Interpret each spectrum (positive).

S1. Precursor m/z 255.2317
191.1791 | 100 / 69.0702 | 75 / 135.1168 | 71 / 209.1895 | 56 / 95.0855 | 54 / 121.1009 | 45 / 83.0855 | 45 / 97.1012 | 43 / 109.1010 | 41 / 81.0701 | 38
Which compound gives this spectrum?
The ion is C16H31O2+. Estimated probability 1.00. Observed at 422 s.
Annotated peaks: m/z 69.0702 C5H9+ (loss of C11H22O2); m/z 81.0701 C6H9+ (loss of C10H22O2); m/z 83.0855 C6H11+ (loss of C10H20O2); m/z 95.0855 C7H11+ (loss of C9H20O2); m/z 97.1012 C7H13+ (loss of C9H18O2); m/z 109.1010 C8H13+ (loss of C8H18O2); m/z 121.1009 C9H13+ (loss of C7H18O2); m/z 135.1168 C10H15+ (loss of C6H16O2); m/z 191.1791 C14H23+ (loss of C2H8O2); m/z 209.1895 C14H25O+ (loss of C2H6O)

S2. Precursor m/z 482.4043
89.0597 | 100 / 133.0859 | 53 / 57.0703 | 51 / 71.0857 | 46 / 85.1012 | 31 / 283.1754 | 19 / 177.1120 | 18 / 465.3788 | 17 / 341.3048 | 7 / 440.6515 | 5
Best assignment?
C25H56NO7+; most likely C25H52O7 as [M+NH4]+. No structure assigned. Likely class: Organooxygen compounds. Estimated probability 0.98. Observed at 425 s.
Annotated peaks: m/z 57.0703 C4H9+; m/z 71.0857 C5H11+; m/z 85.1012 C6H13+; m/z 283.1754 C12H27O7+ (loss of C13H29N); m/z 465.3788 C25H53O7+ (loss of NH3)
Ranked candidates for C25H52O7 [M+NH4]+: CCCCCCCCCCCCCOCCOCCOCCOCCOCCOCCO, p=30%; CC(C)CCCCCCCCCCOCCOCCOCCOCCOCCOCCO, p=11%; not listed, p=59%

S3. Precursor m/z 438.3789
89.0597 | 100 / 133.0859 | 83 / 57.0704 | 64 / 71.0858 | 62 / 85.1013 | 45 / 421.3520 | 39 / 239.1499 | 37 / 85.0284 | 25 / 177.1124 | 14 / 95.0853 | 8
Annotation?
C23H52NO6+; most likely C23H48O6 as [M+NH4]+. No structure assigned. Likely class: Organooxygen compounds. Estimated probability 0.97. Observed at 426 s.
Annotated peaks: m/z 57.0704 C4H9+; m/z 71.0858 C5H11+; m/z 85.0284 C4H5O2+; m/z 85.1013 C6H13+; m/z 95.0853 C7H11+; m/z 421.3520 C23H49O6+ (loss of NH3)
Ranked candidates for C23H48O6 [M+NH4]+: 2-[2-[2-[2-(2-tridecoxyethoxy)ethoxy]ethoxy]ethoxy]ethanol, CCCCCCCCCCCCCOCCOCCOCCOCCOCCO, p=30%; not listed, p=70%

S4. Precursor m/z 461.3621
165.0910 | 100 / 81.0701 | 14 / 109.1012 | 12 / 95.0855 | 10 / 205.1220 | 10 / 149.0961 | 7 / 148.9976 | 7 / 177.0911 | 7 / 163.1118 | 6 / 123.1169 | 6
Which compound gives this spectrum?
The ion is C29H49O4+. Likely class: Prenol lipids. Estimated probability 1.00. Observed at 427 s.
Annotated peaks: m/z 81.0701 C6H9+; m/z 95.0855 C7H11+; m/z 109.1012 C8H13+; m/z 123.1169 C9H15+; m/z 149.0961 C10H13O+; m/z 163.1118 C11H15O+; m/z 165.0910 C10H13O2+; m/z 177.0911 C11H13O2+; m/z 205.1220 C13H17O2+

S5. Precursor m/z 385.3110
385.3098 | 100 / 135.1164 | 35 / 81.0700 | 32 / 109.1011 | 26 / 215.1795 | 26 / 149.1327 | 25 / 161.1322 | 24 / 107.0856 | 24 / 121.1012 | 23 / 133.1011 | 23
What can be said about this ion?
The ion is C26H41O2+. Likely class: Steroids and steroid derivatives. Estimated probability 1.00. Observed at 428 s.
Annotated peaks: m/z 81.0700 C6H9+; m/z 107.0856 C8H11+; m/z 109.1011 C8H13+; m/z 121.1012 C9H13+; m/z 133.1011 C10H13+; m/z 135.1164 C10H15+; m/z 149.1327 C11H17+; m/z 161.1322 C12H17+; m/z 215.1795 C16H23+ (loss of C10H18O2); m/z 385.3098 precursor

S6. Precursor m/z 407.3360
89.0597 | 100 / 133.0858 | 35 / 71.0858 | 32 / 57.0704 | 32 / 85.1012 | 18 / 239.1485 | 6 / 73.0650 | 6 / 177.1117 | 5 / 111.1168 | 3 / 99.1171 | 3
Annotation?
[M+H]+, C22H46O6, CCCCCCCCCCCCOCCOCCOCCOCCOCCO, Laureth-5 [level 2] The spectrum does not place double bonds or branches. Compound class: Organooxygen compounds. Observed at 429 s.
Annotated peaks: m/z 57.0704 C4H9+; m/z 71.0858 C5H11+; m/z 73.0650 C4H9O+; m/z 85.1012 C6H13+; m/z 99.1171 C7H15+; m/z 111.1168 C8H15+; m/z 239.1485 C10H23O6+ (loss of C12H24)

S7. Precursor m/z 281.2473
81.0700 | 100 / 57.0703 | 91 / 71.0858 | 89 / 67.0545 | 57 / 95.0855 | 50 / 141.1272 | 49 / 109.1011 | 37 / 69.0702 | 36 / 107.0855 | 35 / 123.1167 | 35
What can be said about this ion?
The ion is C18H33O2+. Likely class: Fatty Acyls. Estimated probability 1.00. Observed at 431 s.
Annotated peaks: m/z 57.0703 C4H9+; m/z 67.0545 C5H7+; m/z 69.0702 C5H9+; m/z 71.0858 C5H11+; m/z 81.0700 C6H9+; m/z 95.0855 C7H11+ (loss of C11H22O2); m/z 107.0855 C8H11+ (loss of C10H22O2); m/z 109.1011 C8H13+ (loss of C10H20O2); m/z 123.1167 C9H15+ (loss of C9H18O2); m/z 141.1272 C9H17O+ (loss of C9H16O)

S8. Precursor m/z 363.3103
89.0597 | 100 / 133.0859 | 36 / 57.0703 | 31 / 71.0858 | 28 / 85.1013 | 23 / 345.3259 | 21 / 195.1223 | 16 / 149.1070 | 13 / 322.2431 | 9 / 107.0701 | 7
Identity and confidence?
C20H42O5, [M+H]+: 3,6,9,12-Tetraoxatetracosan-1-ol or an isomer (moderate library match). CCCCCCCCCCCCOCCOCCOCCOCCO Branching and double-bond position are not determined by this spectrum. Observed at 432 s.
Annotated peaks: m/z 57.0703 C4H9+; m/z 71.0858 C5H11+; m/z 85.1013 C6H13+; m/z 107.0701 C4H11O3+; m/z 195.1223 C8H19O5+ (loss of C12H24)

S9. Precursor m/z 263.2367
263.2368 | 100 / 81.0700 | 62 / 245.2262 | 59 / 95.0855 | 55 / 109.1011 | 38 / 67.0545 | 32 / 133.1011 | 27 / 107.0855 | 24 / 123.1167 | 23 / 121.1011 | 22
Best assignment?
The ion is C18H31O+. Likely class: Fatty Acyls. Estimated probability 1.00. Observed at 432 s.
Annotated peaks: m/z 67.0545 C5H7+ (loss of C13H24O); m/z 81.0700 C6H9+ (loss of C12H22O); m/z 95.0855 C7H11+ (loss of C11H20O); m/z 107.0855 C8H11+ (loss of C10H20O); m/z 109.1011 C8H13+ (loss of C10H18O); m/z 121.1011 C9H13+ (loss of C9H18O); m/z 123.1167 C9H15+ (loss of C9H16O); m/z 133.1011 C10H13+ (loss of C8H18O); m/z 245.2262 C18H29+ (loss of H2O); m/z 263.2368 precursor

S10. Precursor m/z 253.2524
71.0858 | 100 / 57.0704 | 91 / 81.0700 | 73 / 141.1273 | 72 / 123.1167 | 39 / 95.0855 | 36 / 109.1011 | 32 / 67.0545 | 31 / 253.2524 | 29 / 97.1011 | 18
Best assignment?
The ion is C17H33O+. Likely class: Fatty Acyls. Estimated probability 1.00. Observed at 432 s.
Annotated peaks: m/z 57.0704 C4H9+ (loss of C13H24O); m/z 67.0545 C5H7+ (loss of C12H26O); m/z 71.0858 C5H11+ (loss of C12H22O); m/z 81.0700 C6H9+ (loss of C11H24O); m/z 95.0855 C7H11+ (loss of C10H22O); m/z 97.1011 C7H13+ (loss of C10H20O); m/z 109.1011 C8H13+ (loss of C9H20O); m/z 123.1167 C9H15+ (loss of C8H18O); m/z 141.1273 C9H17O+ (loss of C8H16); m/z 253.2524 precursor

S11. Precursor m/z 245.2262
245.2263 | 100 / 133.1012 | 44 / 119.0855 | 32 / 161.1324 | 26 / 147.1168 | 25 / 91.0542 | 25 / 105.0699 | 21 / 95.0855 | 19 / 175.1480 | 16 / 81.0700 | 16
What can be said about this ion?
The ion is C18H29+. Estimated probability 1.00. Observed at 433 s.
Annotated peaks: m/z 81.0700 C6H9+ (loss of C12H20); m/z 91.0542 C7H7+ (loss of C11H22); m/z 95.0855 C7H11+ (loss of C11H18); m/z 105.0699 C8H9+ (loss of C10H20); m/z 119.0855 C9H11+ (loss of C9H18); m/z 133.1012 C10H13+ (loss of C8H16); m/z 147.1168 C11H15+ (loss of C7H14); m/z 161.1324 C12H17+ (loss of C6H12); m/z 175.1480 C13H19+ (loss of C5H10); m/z 245.2263 precursor

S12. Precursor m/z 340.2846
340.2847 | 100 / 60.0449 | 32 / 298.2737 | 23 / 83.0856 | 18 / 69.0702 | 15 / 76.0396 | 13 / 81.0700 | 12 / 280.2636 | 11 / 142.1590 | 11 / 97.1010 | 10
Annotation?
C20H38NO3+; most likely C20H37NO3 as [M+H]+. No structure assigned. Likely class: Fatty Acyls. Estimated probability 0.78. Observed at 435 s.
Annotated peaks: m/z 60.0449 C2H6NO+; m/z 69.0702 C5H9+; m/z 76.0396 C2H6NO2+; m/z 81.0700 C6H9+; m/z 83.0856 C6H11+; m/z 97.1010 C7H13+; m/z 142.1590 C9H20N+ (loss of C11H18O3); m/z 280.2636 C18H34NO+ (loss of C2H4O2); m/z 298.2737 C18H36NO2+ (loss of C2H2O); m/z 340.2847 precursor

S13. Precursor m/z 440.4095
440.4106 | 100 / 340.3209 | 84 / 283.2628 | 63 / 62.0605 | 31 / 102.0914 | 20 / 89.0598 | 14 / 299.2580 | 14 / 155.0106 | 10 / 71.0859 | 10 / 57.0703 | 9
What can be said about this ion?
C27H54NO3+; most likely C27H53NO3 as [M+H]+. No structure assigned. Estimated probability 0.95. Observed at 437 s.
Annotated peaks: m/z 57.0703 C4H9+; m/z 62.0605 C2H8NO+; m/z 71.0859 C5H11+; m/z 102.0914 C5H12NO+; m/z 283.2628 C18H35O2+ (loss of C9H19NO); m/z 299.2580 C18H35O3+ (loss of C9H19N); m/z 340.3209 C21H42NO2+ (loss of C6H12O); m/z 440.4106 precursor
Ranked candidates for C27H53NO3 [M+H]+: CCCCCCCCCCCCCCCC(=O)OCCN1C(C)(C)CC(O)CC1(C)C (in silico), p=20%; not listed, p=80%

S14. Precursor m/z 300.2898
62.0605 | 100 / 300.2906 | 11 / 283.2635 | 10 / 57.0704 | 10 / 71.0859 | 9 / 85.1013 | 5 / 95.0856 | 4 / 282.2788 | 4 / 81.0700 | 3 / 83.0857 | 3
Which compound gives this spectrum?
[M+H]+, C18H37NO2, C(CCCCCCCCCC)CCCCC(=O)NCCO, Palmitoylethanolamide [level 2] In shorthand, NAE 16:0. The spectrum does not place double bonds or branches. Class: Organic acids and derivatives > Carboximidic acids and derivatives. Observed at 438 s.
Annotated peaks: m/z 57.0704 C4H9+; m/z 62.0605 C2H8NO+; m/z 71.0859 C5H11+; m/z 81.0700 C6H9+; m/z 83.0857 C6H11+; m/z 85.1013 C6H13+; m/z 95.0856 C7H11+; m/z 282.2788 C18H36NO+ (loss of H2O); m/z 283.2635 C18H35O2+ (loss of NH3); m/z 300.2906 precursor

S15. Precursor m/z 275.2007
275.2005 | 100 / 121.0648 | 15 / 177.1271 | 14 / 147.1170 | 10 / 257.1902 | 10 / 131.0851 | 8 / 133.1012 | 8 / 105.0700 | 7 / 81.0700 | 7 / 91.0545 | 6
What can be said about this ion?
The ion is C18H27O2+. Likely class: Fatty Acyls. Estimated probability 1.00. Observed at 439 s.
Annotated peaks: m/z 81.0700 C6H9+ (loss of C12H18O2); m/z 91.0545 C7H7+ (loss of C11H20O2); m/z 105.0700 C8H9+ (loss of C10H18O2); m/z 121.0648 C8H9O+ (loss of C10H18O); m/z 131.0851 C10H11+ (loss of C8H16O2); m/z 133.1012 C10H13+ (loss of C8H14O2); m/z 147.1170 C11H15+ (loss of C7H12O2); m/z 177.1271 C12H17O+ (loss of C6H10O); m/z 257.1902 C18H25O+ (loss of H2O); m/z 275.2005 precursor

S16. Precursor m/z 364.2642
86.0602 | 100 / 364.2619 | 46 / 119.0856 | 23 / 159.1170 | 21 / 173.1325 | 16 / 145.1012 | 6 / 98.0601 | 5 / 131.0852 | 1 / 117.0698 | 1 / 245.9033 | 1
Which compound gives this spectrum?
The ion is C25H34NO+. Estimated probability 0.96. Observed at 440 s.
Annotated peaks: m/z 86.0602 C4H8NO+; m/z 98.0601 C5H8NO+; m/z 119.0856 C9H11+; m/z 145.1012 C11H13+; m/z 159.1170 C12H15+; m/z 173.1325 C13H17+ (loss of C12H17NO); m/z 364.2619 precursor

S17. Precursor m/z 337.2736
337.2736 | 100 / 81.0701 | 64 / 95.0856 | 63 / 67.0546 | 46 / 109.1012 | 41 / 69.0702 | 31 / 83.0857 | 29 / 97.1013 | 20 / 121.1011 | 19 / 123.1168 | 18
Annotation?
The ion is C21H37O3+. Estimated probability 1.00. Observed at 440 s.
Annotated peaks: m/z 67.0546 C5H7+; m/z 69.0702 C5H9+; m/z 81.0701 C6H9+; m/z 83.0857 C6H11+; m/z 95.0856 C7H11+; m/z 97.1013 C7H13+; m/z 109.1012 C8H13+; m/z 121.1011 C9H13+; m/z 123.1168 C9H15+; m/z 337.2736 precursor

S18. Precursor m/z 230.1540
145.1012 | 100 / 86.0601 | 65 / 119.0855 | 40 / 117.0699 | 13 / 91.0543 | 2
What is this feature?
The ion is C15H20NO+. Estimated probability 0.99. Observed at 444 s.
Annotated peaks: m/z 86.0601 C4H8NO+ (loss of C11H12); m/z 117.0699 C9H9+ (loss of C6H11NO); m/z 119.0855 C9H11+ (loss of C6H9NO); m/z 145.1012 C11H13+ (loss of C4H7NO)

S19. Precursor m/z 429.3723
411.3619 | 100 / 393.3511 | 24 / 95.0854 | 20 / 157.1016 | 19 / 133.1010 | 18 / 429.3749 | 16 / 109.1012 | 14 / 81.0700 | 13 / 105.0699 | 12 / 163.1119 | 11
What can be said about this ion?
C29H49O2+; most likely C29H48O2 as [M+H]+. No structure assigned. Likely class: Steroids and steroid derivatives. Estimated probability 0.74. Observed at 449 s.
Annotated peaks: m/z 81.0700 C6H9+; m/z 95.0854 C7H11+; m/z 105.0699 C8H9+; m/z 109.1012 C8H13+; m/z 133.1010 C10H13+; m/z 157.1016 C12H13+; m/z 163.1119 C11H15O+; m/z 393.3511 C29H45+ (loss of 2 H2O); m/z 411.3619 C29H47O+ (loss of H2O); m/z 429.3749 precursor
Ranked candidates for C29H48O2 [M+H]+: 6alpha-hydroxystigmast-4-en-3-one, CCC(CCC(C)C1CCC2C3CC(O)C4=CC(=O)CCC4(C)C3CCC12C)C(C)C, p=8%; CCC(CCC(C)C1CCC2C3C(=O)C=C4CC(O)CCC4(C)C3CCC12C)C(C)C, p=8%; not listed, p=84%

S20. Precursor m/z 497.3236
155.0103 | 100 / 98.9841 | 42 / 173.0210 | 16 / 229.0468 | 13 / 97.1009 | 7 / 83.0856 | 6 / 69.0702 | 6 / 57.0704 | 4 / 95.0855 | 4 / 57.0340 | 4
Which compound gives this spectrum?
[M+H]+ of LPG O-18:1, C24H49O8P. Estimated probability 0.95. Observed at 449 s.
Annotated peaks: m/z 57.0704 C4H9+; m/z 69.0702 C5H9+; m/z 83.0856 C6H11+; m/z 95.0855 C7H11+; m/z 97.1009 C7H13+; m/z 98.9841 H4O4P+; m/z 155.0103 C3H8O5P+; m/z 173.0210 C3H10O6P+; m/z 229.0468 C6H14O7P+

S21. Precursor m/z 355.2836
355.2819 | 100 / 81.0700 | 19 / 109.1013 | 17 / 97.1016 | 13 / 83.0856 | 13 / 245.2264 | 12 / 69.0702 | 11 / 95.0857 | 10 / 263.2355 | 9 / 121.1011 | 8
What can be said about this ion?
No annotation. Observed at 450 s.

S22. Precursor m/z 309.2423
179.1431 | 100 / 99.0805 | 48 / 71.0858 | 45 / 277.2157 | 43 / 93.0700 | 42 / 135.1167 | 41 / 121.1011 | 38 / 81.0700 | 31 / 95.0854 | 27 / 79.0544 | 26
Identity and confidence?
The ion is C19H33O3+. Likely class: Fatty Acyls. Estimated probability 1.00. Observed at 452 s.
Annotated peaks: m/z 71.0858 C5H11+; m/z 79.0544 C6H7+; m/z 81.0700 C6H9+; m/z 93.0700 C7H9+; m/z 95.0854 C7H11+; m/z 99.0805 C6H11O+; m/z 121.1011 C9H13+ (loss of C10H20O3); m/z 135.1167 C10H15+ (loss of C9H18O3); m/z 179.1431 C12H19O+ (loss of C7H14O2); m/z 277.2157 C18H29O2+ (loss of CH4O)

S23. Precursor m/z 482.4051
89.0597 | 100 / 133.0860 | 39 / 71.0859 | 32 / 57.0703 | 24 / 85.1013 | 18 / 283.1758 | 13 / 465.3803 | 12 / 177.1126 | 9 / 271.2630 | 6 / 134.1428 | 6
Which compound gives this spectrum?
C25H56NO7+; most likely C25H52O7 as [M+NH4]+. No structure assigned. Likely class: Organooxygen compounds. Estimated probability 0.97. Observed at 453 s.
Annotated peaks: m/z 57.0703 C4H9+; m/z 71.0859 C5H11+; m/z 85.1013 C6H13+; m/z 283.1758 C12H27O7+ (loss of C13H29N)
Ranked candidates for C25H52O7 [M+NH4]+: CCCCCCCCCCCCCOCCOCCOCCOCCOCCOCCO, p=30%; CC(C)CCCCCCCCCCOCCOCCOCCOCCOCCOCCO, p=11%; not listed, p=59%

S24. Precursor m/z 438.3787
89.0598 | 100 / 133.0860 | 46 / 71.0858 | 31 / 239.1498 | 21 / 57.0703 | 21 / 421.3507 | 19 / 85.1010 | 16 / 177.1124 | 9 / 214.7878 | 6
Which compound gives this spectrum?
C23H52NO6+; most likely C23H48O6 as [M+NH4]+. No structure assigned. Likely class: Organooxygen compounds. Estimated probability 0.98. Observed at 454 s.
Annotated peaks: m/z 57.0703 C4H9+; m/z 71.0858 C5H11+; m/z 85.1010 C6H13+; m/z 239.1498 C10H23O6+ (loss of C13H29N)
Ranked candidates for C23H48O6 [M+NH4]+: 2-[2-[2-[2-(2-tridecoxyethoxy)ethoxy]ethoxy]ethoxy]ethanol, CCCCCCCCCCCCCOCCOCCOCCOCCOCCO, p=30%; not listed, p=70%

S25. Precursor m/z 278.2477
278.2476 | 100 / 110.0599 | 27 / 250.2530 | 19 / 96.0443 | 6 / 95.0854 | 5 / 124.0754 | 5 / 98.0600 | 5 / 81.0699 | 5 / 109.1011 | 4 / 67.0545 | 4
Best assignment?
The ion is C18H32NO+. Estimated probability 0.99. Observed at 459 s.
Annotated peaks: m/z 67.0545 C5H7+; m/z 81.0699 C6H9+ (loss of C12H23NO); m/z 95.0854 C7H11+ (loss of C11H21NO); m/z 96.0443 C5H6NO+ (loss of C13H26); m/z 98.0600 C5H8NO+ (loss of C13H24); m/z 109.1011 C8H13+ (loss of C10H19NO); m/z 110.0599 C6H8NO+ (loss of C12H24); m/z 124.0754 C7H10NO+ (loss of C11H22); m/z 250.2530 C17H32N+ (loss of CO); m/z 278.2476 precursor
Ranked candidates for C18H31NO [M+H]+: 5-tridecyl-1H-pyrrole-2-carbaldehyde, CCCCCCCCCCCCCc1ccc(C=O)[nH]1, p=22%; not listed, p=78%

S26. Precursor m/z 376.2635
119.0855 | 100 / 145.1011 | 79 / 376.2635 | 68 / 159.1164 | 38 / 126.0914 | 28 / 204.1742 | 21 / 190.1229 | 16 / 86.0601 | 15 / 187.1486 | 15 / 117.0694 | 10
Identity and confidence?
The ion is C26H34NO+. Estimated probability 0.98. Observed at 460 s.
Annotated peaks: m/z 86.0601 C4H8NO+; m/z 117.0694 C9H9+; m/z 119.0855 C9H11+; m/z 126.0914 C7H12NO+; m/z 145.1011 C11H13+; m/z 159.1164 C12H15+; m/z 187.1486 C14H19+ (loss of C12H15NO); m/z 190.1229 C12H16NO+ (loss of C14H18); m/z 204.1742 C14H22N+ (loss of C12H12O); m/z 376.2635 precursor

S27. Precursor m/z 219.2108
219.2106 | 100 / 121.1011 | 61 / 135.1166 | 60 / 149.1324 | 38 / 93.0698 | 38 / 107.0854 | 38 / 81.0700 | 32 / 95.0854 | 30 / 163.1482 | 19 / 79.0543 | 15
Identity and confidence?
The ion is C16H27+. Estimated probability 1.00. Observed at 461 s.
Annotated peaks: m/z 79.0543 C6H7+ (loss of C10H20); m/z 81.0700 C6H9+ (loss of C10H18); m/z 93.0698 C7H9+ (loss of C9H18); m/z 95.0854 C7H11+ (loss of C9H16); m/z 107.0854 C8H11+ (loss of C8H16); m/z 121.1011 C9H13+ (loss of C7H14); m/z 135.1166 C10H15+ (loss of C6H12); m/z 149.1324 C11H17+ (loss of C5H10); m/z 163.1482 C12H19+ (loss of C4H8); m/z 219.2106 precursor

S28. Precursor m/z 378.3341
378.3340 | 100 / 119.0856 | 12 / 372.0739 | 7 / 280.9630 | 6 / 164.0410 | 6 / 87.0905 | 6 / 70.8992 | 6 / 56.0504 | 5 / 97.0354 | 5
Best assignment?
No annotation. Observed at 465 s.

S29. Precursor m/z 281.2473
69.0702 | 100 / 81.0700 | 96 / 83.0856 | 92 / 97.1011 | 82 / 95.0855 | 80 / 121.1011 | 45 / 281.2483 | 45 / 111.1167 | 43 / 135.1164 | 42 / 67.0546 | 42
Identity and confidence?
The ion is C18H33O2+. Likely class: Fatty Acyls. Estimated probability 1.00. Observed at 469 s.
Annotated peaks: m/z 67.0546 C5H7+; m/z 69.0702 C5H9+; m/z 81.0700 C6H9+; m/z 83.0856 C6H11+ (loss of C12H22O2); m/z 95.0855 C7H11+ (loss of C11H22O2); m/z 97.1011 C7H13+ (loss of C11H20O2); m/z 111.1167 C8H15+ (loss of C10H18O2); m/z 121.1011 C9H13+ (loss of C9H20O2); m/z 135.1164 C10H15+ (loss of C8H18O2); m/z 281.2483 precursor

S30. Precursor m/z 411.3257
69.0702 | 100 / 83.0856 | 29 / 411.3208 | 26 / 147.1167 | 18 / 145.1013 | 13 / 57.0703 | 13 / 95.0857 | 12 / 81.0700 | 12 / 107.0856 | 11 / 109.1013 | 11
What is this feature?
The ion is C28H43O2+. Likely class: Steroids and steroid derivatives. Estimated probability 1.00. Observed at 469 s.
Annotated peaks: m/z 57.0703 C4H9+; m/z 69.0702 C5H9+; m/z 81.0700 C6H9+; m/z 83.0856 C6H11+; m/z 95.0857 C7H11+; m/z 107.0856 C8H11+; m/z 109.1013 C8H13+; m/z 145.1013 C11H13+; m/z 147.1167 C11H15+; m/z 411.3208 precursor

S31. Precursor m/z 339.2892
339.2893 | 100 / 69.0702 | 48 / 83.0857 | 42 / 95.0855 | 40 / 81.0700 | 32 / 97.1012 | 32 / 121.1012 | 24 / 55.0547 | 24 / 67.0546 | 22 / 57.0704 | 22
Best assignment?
The ion is C21H39O3+. Likely class: Glycerolipids. Estimated probability 1.00. Observed at 470 s.
Annotated peaks: m/z 55.0547 C4H7+; m/z 57.0704 C4H9+; m/z 67.0546 C5H7+; m/z 69.0702 C5H9+; m/z 81.0700 C6H9+; m/z 83.0857 C6H11+; m/z 95.0855 C7H11+; m/z 97.1012 C7H13+; m/z 121.1012 C9H13+; m/z 339.2893 precursor

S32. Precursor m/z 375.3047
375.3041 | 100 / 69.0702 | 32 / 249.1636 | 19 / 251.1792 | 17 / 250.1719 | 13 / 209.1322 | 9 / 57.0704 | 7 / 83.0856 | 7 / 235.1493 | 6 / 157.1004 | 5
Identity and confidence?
The ion is C28H39+. Estimated probability 1.00. Observed at 470 s.
Annotated peaks: m/z 57.0704 C4H9+; m/z 69.0702 C5H9+; m/z 83.0856 C6H11+; m/z 157.1004 C12H13+; m/z 209.1322 C16H17+ (loss of C12H22); m/z 249.1636 C19H21+ (loss of C9H18); m/z 250.1719 C19H22+•; m/z 251.1792 C19H23+ (loss of C9H16); m/z 375.3041 precursor

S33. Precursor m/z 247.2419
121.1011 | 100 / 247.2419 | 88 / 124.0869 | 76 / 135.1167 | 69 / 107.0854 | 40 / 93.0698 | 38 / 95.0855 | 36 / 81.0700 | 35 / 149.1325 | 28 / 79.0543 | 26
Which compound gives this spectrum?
The ion is C18H31+. Estimated probability 1.00. Observed at 471 s.
Annotated peaks: m/z 79.0543 C6H7+ (loss of C12H24); m/z 81.0700 C6H9+ (loss of C12H22); m/z 93.0698 C7H9+ (loss of C11H22); m/z 95.0855 C7H11+ (loss of C11H20); m/z 107.0854 C8H11+ (loss of C10H20); m/z 121.1011 C9H13+ (loss of C9H18); m/z 135.1167 C10H15+ (loss of C8H16); m/z 149.1325 C11H17+ (loss of C7H14); m/z 247.2419 precursor

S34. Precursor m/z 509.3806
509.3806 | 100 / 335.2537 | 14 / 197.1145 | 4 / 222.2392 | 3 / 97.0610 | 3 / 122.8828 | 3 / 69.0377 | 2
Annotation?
No confident match or formula. Observed at 471 s.

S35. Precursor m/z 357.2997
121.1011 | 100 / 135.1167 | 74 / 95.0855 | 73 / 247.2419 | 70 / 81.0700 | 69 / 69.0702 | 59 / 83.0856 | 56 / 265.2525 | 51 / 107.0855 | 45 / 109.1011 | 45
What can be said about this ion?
[M+H]+ of MG 18:1, C21H40O4. Estimated probability 0.98. Observed at 472 s.
Annotated peaks: m/z 69.0702 C5H9+; m/z 81.0700 C6H9+; m/z 83.0856 C6H11+; m/z 95.0855 C7H11+; m/z 107.0855 C8H11+; m/z 109.1011 C8H13+; m/z 121.1011 C9H13+; m/z 135.1167 C10H15+; m/z 247.2419 C18H31+ (loss of C3H10O4); m/z 265.2525 C18H33O+ (loss of C3H8O3)

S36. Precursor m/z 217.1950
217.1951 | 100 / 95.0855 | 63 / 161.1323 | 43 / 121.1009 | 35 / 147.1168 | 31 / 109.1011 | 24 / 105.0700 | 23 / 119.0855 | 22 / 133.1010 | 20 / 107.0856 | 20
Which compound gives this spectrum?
The ion is C16H25+. Estimated probability 1.00. Observed at 473 s.
Annotated peaks: m/z 95.0855 C7H11+ (loss of C9H14); m/z 105.0700 C8H9+ (loss of C8H16); m/z 107.0856 C8H11+ (loss of C8H14); m/z 109.1011 C8H13+ (loss of C8H12); m/z 119.0855 C9H11+ (loss of C7H14); m/z 121.1009 C9H13+ (loss of C7H12); m/z 133.1010 C10H13+ (loss of C6H12); m/z 147.1168 C11H15+ (loss of C5H10); m/z 161.1323 C12H17+ (loss of C4H8); m/z 217.1951 precursor

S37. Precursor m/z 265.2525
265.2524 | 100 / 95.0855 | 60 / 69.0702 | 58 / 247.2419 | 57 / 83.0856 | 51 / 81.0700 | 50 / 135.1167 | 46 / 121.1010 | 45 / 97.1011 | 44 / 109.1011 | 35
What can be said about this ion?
Lipid FA 18:1 (C18H34O2, [M+H-H2O]+), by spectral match. Double-bond position and branching are not determined. (fatty acid). Observed at 480 s.
Annotated peaks: m/z 69.0702 C5H9+ (loss of C13H24O); m/z 81.0700 C6H9+ (loss of C12H24O); m/z 83.0856 C6H11+ (loss of C12H22O); m/z 95.0855 C7H11+ (loss of C11H22O); m/z 97.1011 C7H13+ (loss of C11H20O); m/z 109.1011 C8H13+ (loss of C10H20O); m/z 121.1010 C9H13+ (loss of C9H20O); m/z 135.1167 C10H15+ (loss of C8H18O); m/z 247.2419 C18H31+ (loss of H2O); m/z 265.2524 precursor

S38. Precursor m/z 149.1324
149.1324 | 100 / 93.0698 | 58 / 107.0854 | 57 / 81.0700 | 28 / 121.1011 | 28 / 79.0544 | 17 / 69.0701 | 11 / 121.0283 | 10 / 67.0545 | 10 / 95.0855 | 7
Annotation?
The ion is C11H17+. Estimated probability 1.00. Observed at 481 s.
Annotated peaks: m/z 67.0545 C5H7+ (loss of C6H10); m/z 69.0701 C5H9+ (loss of C6H8); m/z 79.0544 C6H7+ (loss of C5H10); m/z 81.0700 C6H9+ (loss of C5H8); m/z 93.0698 C7H9+ (loss of C4H8); m/z 95.0855 C7H11+ (loss of C4H6); m/z 107.0854 C8H11+ (loss of C3H6); m/z 121.1011 C9H13+ (loss of C2H4); m/z 149.1324 precursor

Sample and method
Source given for the study: environmental samples
MS platform: Q Exactive
Study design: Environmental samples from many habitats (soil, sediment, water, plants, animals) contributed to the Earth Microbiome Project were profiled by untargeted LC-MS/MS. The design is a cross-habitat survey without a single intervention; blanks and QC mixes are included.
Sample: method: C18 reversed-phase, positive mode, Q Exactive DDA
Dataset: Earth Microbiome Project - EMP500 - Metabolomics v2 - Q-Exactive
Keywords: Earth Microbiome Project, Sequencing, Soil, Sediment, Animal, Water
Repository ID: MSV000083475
